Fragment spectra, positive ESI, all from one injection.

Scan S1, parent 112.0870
MINOR (≤ 8 %) | 89.0024; 71.0691; 97.0639; 68.0501 [C4H6N+ (CH4N2 lost)]; 58.0658 [C3H8N+ (C2H2N2 lost)]; 54.0345 [C3H4N+ (C2H6N2 lost)]; 84.0562 [C3H6N3+ (C2H4 lost)]; 69.0454; 67.0296; 56.0501; 83.0609; 83.0859
MODERATE (8–33 %) | 70.0657 [C4H8N+ (CH2N2 lost)]; 85.0765 [C4H9N2+ (HCN lost)]; 95.0608 [C5H7N2+ (NH3 lost)]; 71.0610 [C3H7N2+ (C2H3N lost)]
MAJOR (> 33 %) | 112.0872 [C5H10N3+ precursor]
Composition C5H10N3+; not identified further. (p = 1.00). RT 16.1 min.

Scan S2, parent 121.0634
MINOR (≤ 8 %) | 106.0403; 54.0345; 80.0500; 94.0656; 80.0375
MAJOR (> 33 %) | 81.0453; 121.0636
No confident match or formula. RT 16.1 min.

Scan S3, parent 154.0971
MODERATE (8–33 %) | 136.0870 [C7H10N3+ (H2O lost)]; 60.0451 [C2H6NO+ (C5H6N2 lost)]; 71.0610 [C3H7N2+ (C4H5NO lost)]; 68.0501 [C4H6N+ (C3H6N2O lost)]; 72.0450 [C3H6NO+ (C4H6N2 lost)]; 119.9573; 113.0906; 54.0345 [C3H4N+]; 97.0764 [C5H9N2+ (C2H3NO lost)]; 56.0502 [C3H6N+ (C4H6N2O lost)]; 58.0658 [C3H8N+ (C4H4N2O lost)]; 137.1073; 72.0814 [C4H10N+ (C3H2N2O lost)]; 124.0870 [C6H10N3+ (CH2O lost)]; 85.0766 [C4H9N2+ (C3H3NO lost)]; 110.0715 [C5H8N3+ (C2H4O lost)]; 71.9409; 109.0763 [C6H9N2+ (CH3NO lost)]; 113.1076; 111.0750; 71.0691; 81.0453 [C4H5N2+ (C3H7NO lost)]; 96.0812 [C6H10N+ (CH2N2O lost)]; 99.0065; 86.0606 [C4H8NO+ (C3H4N2 lost)]; 120.9651; 85.0402 [C3H5N2O+ (C4H7N lost)]
MAJOR (> 33 %) | 112.0872 [C5H10N3+ (C2H2O lost)]; 154.0975 [C7H12N3O+ precursor]; 90.0013; 111.0919 [C6H11N2+ (HNCO lost)]; 70.0658 [C4H8N+ (C3H4N2O lost)]; 95.0608 [C5H7N2+ (C2H5NO lost)]; 83.0609 [C4H7N2+ (C3H5NO lost)]; 113.0170; 113.0712 [C5H9N2O+ (C2H3N lost)]
Composition C7H12N3O+; not identified further. (p = 1.00). RT 16.1 min.

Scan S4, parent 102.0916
MINOR (≤ 8 %) | 102.0917 [C5H12NO+ precursor]; 85.0289; 61.0291; 84.0449; 61.0484; 74.0606
MODERATE (8–33 %) | 56.0501 [C3H6N+ (C2H6O lost)]; 59.0611
MAJOR (> 33 %) | 60.0451 [C2H6NO+ (C3H6 lost)]
Composition C5H12NO+; not identified further. (p = 0.99). RT 16.1 min.

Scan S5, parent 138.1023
MINOR (≤ 8 %) | 120.0558; 68.0501 [C4H6N+ (C3H6N2 lost)]; 54.0345 [C3H4N+ (C4H8N2 lost)]; 96.0812 [C6H10N+ (CH2N2 lost)]; 110.0716 [C5H8N3+ (C2H4 lost)]; 81.0452 [C4H5N2+ (C3H7N lost)]; 97.0400; 98.0479; 81.0579; 70.0293; 72.0450; 111.0920 [C6H11N2+ (HCN lost)]; 58.0658 [C3H8N+ (C4H4N2 lost)]; 82.0656 [C5H8N+ (C2H4N2 lost)]; 67.0297 [C3H3N2+ (C4H9N lost)]; 66.0344 [C4H4N+ (C3H8N2 lost)]; 55.0549 [C4H7+ (C3H5N3 lost)]; 96.0686; 84.0561 [C3H6N3+ (C4H6 lost)]; 72.0814 [C4H10N+ (C3H2N2 lost)]; 55.9350; 82.0530; 79.0548 [C6H7+ (CH5N3 lost)]
MODERATE (8–33 %) | 56.0501 [C3H6N+ (C4H6N2 lost)]; 97.0764 [C5H9N2+ (C2H3N lost)]; 121.0762 [C7H9N2+ (NH3 lost)]; 111.0556; 83.0609 [C4H7N2+ (C3H5N lost)]; 69.0453 [C3H5N2+ (C4H7N lost)]; 70.0657 [C4H8N+ (C3H4N2 lost)]; 95.0608 [C5H7N2+ (C2H5N lost)]; 80.0500 [C5H6N+ (C2H6N2 lost)]; 96.0560 [C4H6N3+ (C3H6 lost)]; 93.0452 [C5H5N2+ (C2H7N lost)]; 94.0656 [C6H8N+ (CH4N2 lost)]
MAJOR (> 33 %) | 138.1025 [C7H12N3+ precursor]
Composition C7H12N3+; not identified further. (p = 1.00). RT 16.1 min.

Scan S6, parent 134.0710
MINOR (≤ 8 %) | 80.0500 [C5H6N+ (C2H2N2 lost)]; 125.0711; 94.0530 [C5H6N2+•]; 108.0559 [C5H6N3+ (C2H2 lost)]; 67.0297 [C3H3N2+ (C4H5N lost)]; 111.0555; 117.0450 [C7H5N2+ (NH3 lost)]; 56.0501 [C3H6N+ (C4H2N2 lost)]; 92.0500 [C6H6N+ (CH2N2 lost)]; 65.0391 [C5H5+ (C2H3N3 lost)]; 81.0453 [C4H5N2+ (C3H3N lost)]; 92.0374; 54.0345 [C3H4N+ (C4H4N2 lost)]; 53.0391 [C4H5+ (C3H3N3 lost)]; 68.0501 [C4H6N+ (C3H2N2 lost)]; 79.0297 [C4H3N2+ (C3H5N lost)]; 105.0453 [C6H5N2+ (CH3N lost)]; 51.0644; 126.0215; 120.1403; 76.0931; 90.1260; 65.0941
MODERATE (8–33 %) | 107.0607 [C6H7N2+ (HCN lost)]; 93.0452 [C5H5N2+ (C2H3N lost)]; 66.0344 [C4H4N+ (C3H4N2 lost)]
MAJOR (> 33 %) | 134.0713 [C7H8N3+ precursor]
Composition C7H8N3+; not identified further. Possibly formed in the source. (p = 1.00). RT 16.1 min.

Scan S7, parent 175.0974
MINOR (≤ 8 %) | 108.0686 [C6H8N2+•]; 54.0346 [C3H4N+]; 81.0453 [C4H5N2+ (C5H6N2 lost)]; 122.0715 [C6H8N3+ (C3H3N lost)]; 121.0763 [C7H9N2+ (C2H2N2 lost)]; 109.0763 [C6H9N2+ (C3H2N2 lost)]; 133.0761 [C8H9N2+ (CH2N2 lost)]; 56.0502 [C3H6N+]; 65.0267; 68.0501 [C4H6N+]; 108.0559 [C5H6N3+ (C4H5N lost)]; 105.0450 [C6H5N2+ (C3H6N2 lost)]; 82.0531; 158.0713 [C9H8N3+ (NH3 lost)]; 67.0298 [C3H3N2+]; 67.0423; 106.0404 [C5H4N3+ (C4H7N lost)]; 132.0557; 53.0393; 121.0637; 97.0765; 119.0605; 94.0530; 133.1010; 131.0604
MODERATE (8–33 %) | 83.0609 [C4H7N2+ (C5H4N2 lost)]; 93.0452 [C5H5N2+ (C4H6N2 lost)]; 148.0868 [C8H10N3+ (HCN lost)]; 107.0607 [C6H7N2+ (C3H4N2 lost)]; 66.0344 [C4H4N+]; 95.0608 [C5H7N2+ (C4H4N2 lost)]; 80.0500 [C5H6N+ (C4H5N3 lost)]; 120.0558 [C6H6N3+ (C3H5N lost)]
MAJOR (> 33 %) | 175.0978 [C9H11N4+ precursor]; 134.0713 [C7H8N3+ (C2H3N lost)]; 135.0791 [C7H9N3+•]
Composition C9H11N4+; not identified further. (p = 0.99). RT 16.1 min.

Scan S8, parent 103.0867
MINOR (≤ 8 %) | 86.0606 [C4H8NO+ (NH3 lost)]; 85.0766 [C4H9N2+ (H2O lost)]; 58.0658 [C3H8N+ (CH3NO lost)]; 57.0536; 75.0559; 56.0502; 86.0970; 80.0350; 86.0244
MODERATE (8–33 %) | 61.0403; 103.0870 [C4H11N2O+ precursor]; 61.0484
MAJOR (> 33 %) | 59.0610 [C2H7N2+ (C2H4O lost)]; 60.0451 [C2H6NO+ (C2H5N lost)]
Ion C4H11N2O+, likely [M+H]+ of C4H10N2O; structure open. (p = 0.91). RT 16.2 min.
Ranked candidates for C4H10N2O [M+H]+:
- 2,5-dimethyl-1,3,4-oxadiazolidine, CC1NNC(C)O1 0.09
- 3,5-dimethyl-1,2,4-oxadiazolidine, CC1NOC(C)N1 0.03
- none of these 0.88

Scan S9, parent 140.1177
MINOR (≤ 8 %) | 99.0557; 71.0610 [C3H7N2+ (C4H7N lost)]; 58.0294; 95.0608 [C5H7N2+ (C2H7N lost)]; 140.1182 [C7H14N3+ precursor]; 68.0501; 81.0453
MODERATE (8–33 %) | 57.0454 [C2H5N2+ (C5H9N lost)]
MAJOR (> 33 %) | 98.0717 [C4H8N3+ (C3H6 lost)]; 122.0714
Composition C7H14N3+; not identified further. (p = 1.00). RT 16.2 min.

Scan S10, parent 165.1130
MINOR (≤ 8 %) | 96.0560 [C4H6N3+ (C4H7N lost)]; 69.0453 [C3H5N2+ (C5H8N2 lost)]; 70.0658 [C4H8N+ (C4H5N3 lost)]; 108.0558 [C5H6N3+ (C3H7N lost)]; 125.0949; 82.0657 [C5H8N+ (C3H5N3 lost)]; 55.0297 [C2H3N2+]; 121.0762 [C7H9N2+ (CH4N2 lost)]; 67.0297 [C3H3N2+ (C5H10N2 lost)]; 111.0794; 98.0717 [C4H8N3+ (C4H5N lost)]; 109.0763 [C6H9N2+ (C2H4N2 lost)]; 111.0919; 96.0448; 58.0658; 105.0451; 85.0766
MODERATE (8–33 %) | 83.0609 [C4H7N2+ (C4H6N2 lost)]; 81.0453 [C4H5N2+ (C4H8N2 lost)]; 123.0667 [C5H7N4+ (C3H6 lost)]; 95.0608 [C5H7N2+ (C3H6N2 lost)]; 68.0501 [C4H6N+ (C4H7N3 lost)]; 56.0501 [C3H6N+]; 97.0764 [C5H9N2+ (C3H4N2 lost)]; 148.0869 [C8H10N3+ (NH3 lost)]; 107.0607 [C6H7N2+ (C2H6N2 lost)]; 124.0507; 110.0715 [C5H8N3+ (C3H5N lost)]; 80.0500 [C5H6N+ (C3H7N3 lost)]; 54.0345 [C3H4N+]; 123.0792; 138.1025 [C7H12N3+ (HCN lost)]; 123.0918 [C7H11N2+ (CH2N2 lost)]
MAJOR (> 33 %) | 122.0715 [C6H8N3+ (C2H5N lost)]; 124.0871 [C6H10N3+ (C2H3N lost)]; 165.1134 [C8H13N4+ precursor]
Composition C8H13N4+; not identified further. (p = 1.00). RT 16.2 min.

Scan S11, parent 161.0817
MINOR (≤ 8 %) | 66.0345 [C4H4N+ (C4H5N3 lost)]; 81.0452 [C4H5N2+ (C4H4N2 lost)]; 107.0606 [C6H7N2+ (C2H2N2 lost)]; 122.0713 [C6H8N3+ (C2HN lost)]; 119.0605; 67.0297; 108.0559; 68.0501; 52.0189; 80.0500; 95.0608; 54.0345; 80.0374
MODERATE (8–33 %) | 93.0452 [C5H5N2+ (C3H4N2 lost)]; 134.0713 [C7H8N3+ (HCN lost)]; 138.0661; 79.0296 [C4H3N2+ (C4H6N2 lost)]
MAJOR (> 33 %) | 161.0821 [C8H9N4+ precursor]; 120.0558 [C6H6N3+ (C2H3N lost)]; 121.0636 [C6H7N3+•]
Composition C8H9N4+; not identified further. (p = 1.00). RT 16.2 min.

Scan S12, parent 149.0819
MINOR (≤ 8 %) | 54.0345 [C3H4N+ (C4H5N3 lost)]; 95.0608 [C5H7N2+ (C2H2N2 lost)]; 68.0501 [C4H6N+ (C3H3N3 lost)]; 106.0403 [C5H4N3+ (C2H5N lost)]; 79.0296 [C4H3N2+ (C3H6N2 lost)]; 140.0817; 109.0638 [C5H7N3+•]; 132.0558 [C7H6N3+ (NH3 lost)]; 80.0500 [C5H6N+ (C2H3N3 lost)]; 67.0422; 109.0763 [C6H9N2+ (CN2 lost)]; 66.0345 [C4H4N+ (C3H5N3 lost)]; 82.0531; 105.0451 [C6H5N2+ (CH4N2 lost)]; 93.0452 [C5H5N2+ (C2H4N2 lost)]; 83.0609 [C4H7N2+ (C3H2N2 lost)]; 56.0502 [C3H6N+ (C4H3N3 lost)]; 91.0296; 126.0662; 65.0141; 134.0711; 120.0558; 65.0392; 80.0374; 55.0422; 121.0285; 134.0587; 125.0711; 52.0188
MODERATE (8–33 %) | 122.0714 [C6H8N3+ (HCN lost)]; 67.0297 [C3H3N2+ (C4H6N2 lost)]; 108.0559 [C5H6N3+ (C2H3N lost)]; 81.0453 [C4H5N2+ (C3H4N2 lost)]; 108.0685 [C6H8N2+•]; 107.0607 [C6H7N2+ (CH2N2 lost)]
MAJOR (> 33 %) | 149.0822 [C7H9N4+ precursor]
Composition C7H9N4+; not identified further. (p = 1.00). RT 16.2 min.

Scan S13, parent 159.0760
MINOR (≤ 8 %) | 72.0450 [C3H6NO+ (C3H5NO2 lost)]; 91.0295 [C5H3N2+ (CH8O3 lost)]; 105.0451 [C6H5N2+ (3 H2O lost)]; 117.9597; 77.0140; 72.0814; 60.0450; 76.9335; 93.0370; 64.0188; 136.0504; 83.0609; 119.0481
MODERATE (8–33 %) | 113.0712 [C5H9N2O+ (CH2O2 lost)]; 132.0556; 66.0344 [C4H4N+ (C2H7NO3 lost)]; 118.0401
MAJOR (> 33 %) | 71.0610 [C3H7N2+ (C3H4O3 lost)]
Ion C6H11N2O3+, likely [M+H]+ of C6H10N2O3; structure open. Class: Carboxylic acids and derivatives. (p = 0.85). RT 16.3 min.

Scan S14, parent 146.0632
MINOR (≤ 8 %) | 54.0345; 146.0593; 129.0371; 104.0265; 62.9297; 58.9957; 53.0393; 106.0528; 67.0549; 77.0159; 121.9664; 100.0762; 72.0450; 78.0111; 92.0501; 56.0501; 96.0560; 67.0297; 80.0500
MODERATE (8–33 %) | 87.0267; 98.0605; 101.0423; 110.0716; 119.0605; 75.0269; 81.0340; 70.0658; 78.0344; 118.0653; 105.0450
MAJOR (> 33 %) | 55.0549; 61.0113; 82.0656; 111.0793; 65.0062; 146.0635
No annotation. RT 16.3 min.

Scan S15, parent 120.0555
MINOR (≤ 8 %) | 66.0344 [C4H4N+ (C2H2N2 lost)]; 53.0267; 111.0556; 78.0344 [C5H4N+ (CH2N2 lost)]; 68.0501; 92.0581; 54.0345 [C3H4N+ (C3H2N2 lost)]; 60.0451; 96.0448; 65.0392; 91.0546
MODERATE (8–33 %) | 93.0452 [C5H5N2+ (HCN lost)]; 80.0375 [C4H4N2+•]; 79.0296 [C4H3N2+ (C2H3N lost)]; 52.0188 [C3H2N+ (C3H4N2 lost)]
MAJOR (> 33 %) | 120.0558 [C6H6N3+ precursor]
Composition C6H6N3+; not identified further. (p = 1.00). RT 16.3 min.

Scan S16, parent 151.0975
MINOR (≤ 8 %) | 120.0558 [C6H6N3+ (CH5N lost)]; 108.0559 [C5H6N3+ (C2H5N lost)]; 93.0452 [C5H5N2+ (C2H6N2 lost)]; 56.0501 [C3H6N+ (C4H5N3 lost)]; 82.0531; 84.0562 [C3H6N3+ (C4H5N lost)]; 95.0608 [C5H7N2+ (C2H4N2 lost)]; 110.0204; 109.0637; 107.0607; 58.0658; 106.0403; 131.9743; 54.0345; 110.0478; 66.0345; 123.0667; 70.0532
MODERATE (8–33 %) | 68.0501 [C4H6N+ (C3H5N3 lost)]; 121.0636 [C6H7N3+•]; 69.0453 [C3H5N2+ (C4H6N2 lost)]; 83.0609 [C4H7N2+ (C3H4N2 lost)]; 87.0046; 124.0871 [C6H10N3+ (HCN lost)]; 122.0714 [C6H8N3+ (CH3N lost)]; 96.0560 [C4H6N3+ (C3H5N lost)]; 134.0713 [C7H8N3+ (NH3 lost)]; 113.9639; 82.0657 [C5H8N+ (C2H3N3 lost)]; 67.0297 [C3H3N2+ (C4H8N2 lost)]; 109.0763 [C6H9N2+ (CH2N2 lost)]; 81.0453 [C4H5N2+ (C3H6N2 lost)]; 77.9993
MAJOR (> 33 %) | 111.0794; 110.0716 [C5H8N3+ (C2H3N lost)]; 151.0979 [C7H11N4+ precursor]
Composition C7H11N4+; not identified further. (p = 0.99). RT 16.3 min.

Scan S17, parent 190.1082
MINOR (≤ 8 %) | 111.0794; 56.0502 [C3H6N+]; 79.0297 [C4H3N2+]; 148.0741; 66.0345 [C4H4N+]; 69.0453 [C3H5N2+]; 123.0667 [C5H7N4+ (C4H5N lost)]; 146.0710 [C8H8N3+ (CH4N2 lost)]; 106.0403 [C5H4N3+ (C4H8N2 lost)]
MODERATE (8–33 %) | 81.0452 [C4H5N2+]; 148.0869 [C8H10N3+ (CH2N2 lost)]; 150.0898 [C7H10N4+•]; 124.0870 [C6H10N3+ (C3H2N2 lost)]; 163.0977 [C8H11N4+ (HCN lost)]; 173.0820 [C9H9N4+ (NH3 lost)]; 107.0606 [C6H7N2+ (C3H5N3 lost)]; 95.0608 [C5H7N2+ (C4H5N3 lost)]; 169.0345; 83.0609 [C4H7N2+]; 120.0556 [C6H6N3+ (C3H6N2 lost)]; 147.0663 [C7H7N4+ (C2H5N lost)]; 68.0501 [C4H6N+]; 54.0344 [C3H4N+]; 93.0450 [C5H5N2+ (C4H7N3 lost)]; 167.0553; 105.0451 [C6H5N2+ (C3H7N3 lost)]; 136.0868 [C7H10N3+ (C2H2N2 lost)]; 132.0557 [C7H6N3+ (C2H6N2 lost)]; 135.0666 [C6H7N4+ (C3H5N lost)]
MAJOR (> 33 %) | 190.1086 [C9H12N5+ precursor]; 149.0821 [C7H9N4+ (C2H3N lost)]; 80.0500 [C5H6N+]; 67.0297 [C3H3N2+]; 122.0714 [C6H8N3+ (C3H4N2 lost)]; 110.0715 [C5H8N3+ (C4H4N2 lost)]; 108.0559 [C5H6N3+ (C4H6N2 lost)]
Composition C9H12N5+; not identified further. (p = 0.96). RT 16.3 min.

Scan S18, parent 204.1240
MODERATE (8–33 %) | 95.0607 [C5H7N2+]; 136.0869 [C7H10N3+ (C3H4N2 lost)]; 110.0715 [C5H8N3+ (C5H6N2 lost)]; 120.0557 [C6H6N3+ (C4H8N2 lost)]; 161.0821 [C8H9N4+ (C2H5N lost)]; 134.0714 [C7H8N3+ (C3H6N2 lost)]; 83.0609 [C4H7N2+]; 68.0501 [C4H6N+]; 119.0606 [C7H7N2+ (C3H7N3 lost)]; 162.1024 [C9H12N3+ (CH2N2 lost)]; 67.0297 [C3H3N2+]; 162.0773 [C7H8N5+ (C3H6 lost)]; 164.1057 [C8H12N4+•]; 97.0765 [C5H9N2+]; 188.1069 [C10H12N4+•]; 187.0977 [C10H11N4+ (NH3 lost)]; 135.0666 [C6H7N4+ (C4H7N lost)]; 124.0872 [C6H10N3+ (C4H4N2 lost)]; 80.0500 [C5H6N+]; 146.0713 [C8H8N3+ (C2H6N2 lost)]; 121.0762 [C7H9N2+ (C3H5N3 lost)]; 149.0822 [C7H9N4+ (C3H5N lost)]; 163.0612; 56.0501 [C3H6N+]; 123.0792 [C6H9N3+•]; 189.1145; 108.0558 [C5H6N3+ (C5H8N2 lost)]; 93.0452 [C5H5N2+]; 162.0902 [C8H10N4+•]; 109.0763 [C6H9N2+ (C4H5N3 lost)]; 177.1134; 94.0657 [C6H8N+]
MAJOR (> 33 %) | 204.1243 [C10H14N5+ precursor]; 163.0976 [C8H11N4+ (C2H3N lost)]; 122.0714 [C6H8N3+ (C4H6N2 lost)]; 81.0452 [C4H5N2+]
Composition C10H14N5+; not identified further. (p = 1.00). RT 16.3 min.

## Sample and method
Sample origin: Arabidopsis thaliana
Acquired on: Q Exactive
This injection: extract: methanol-water (1:1); setting: far-red enriched light; time: 0 h after wounding; treatment: wounding; method: C18 reverse phase, positive ESI, Q Exactive; material: leaves; genotype: wild type (Col)
Dataset: Athaliana WT mutant 0-6h positive mode
